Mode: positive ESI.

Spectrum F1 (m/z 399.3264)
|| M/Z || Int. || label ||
|| 52.9430 || 63 ||  ||
|| 55.0549 || 106 || C4H7+ ||
|| 67.0547 || 151 || C5H7+ ||
|| 69.0702 || 142 || C5H9+ ||
|| 81.0703 || 451 || C6H9+ ||
|| 91.0543 || 83 || C7H7+ ||
|| 93.0702 || 141 || C7H9+ ||
|| 95.0859 || 434 || C7H11+ ||
|| 102.0919 || 347 ||  ||
|| 105.0705 || 70 || C8H9+ ||
|| 109.1015 || 348 || C8H13+ ||
|| 119.0857 || 100 || C9H11+ ||
|| 121.1015 || 133 || C9H13+ ||
|| 127.1123 || 92 || C8H15O+ ||
|| 145.1013 || 145 || C11H13+ ||
|| 147.1176 || 168 || C11H15+ ||
|| 148.1205 || 72 ||  ||
|| 171.1174 || 92 || C13H15+ ||
|| 317.1785 || 107 ||  ||
|| 335.1906 || 328 ||  ||
|| 381.3163 || 373 || C27H41O+ (loss of H2O) ||
|| 399.3276 || 1000 || precursor ||
Annotation: Ion formula C27H43O2+; adduct and structure open. Likely class: Steroids and steroid derivatives. It comes off at 296 s.

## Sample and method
Source: Mus musculus
MS platform: Q Exactive
Preparation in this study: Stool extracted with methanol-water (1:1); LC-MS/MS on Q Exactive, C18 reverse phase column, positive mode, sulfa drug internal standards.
Treatment: MV
Sleep: sleep deprivation
Method: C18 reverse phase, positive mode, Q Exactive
Time: surgery
Strain: C57BL/6N
Latitude and longitude as deposited: 42.06 N, 87.67 W
Extract: methanol-water (1:1)
Material: stool
Data set: ONR Primary - Stool
Repository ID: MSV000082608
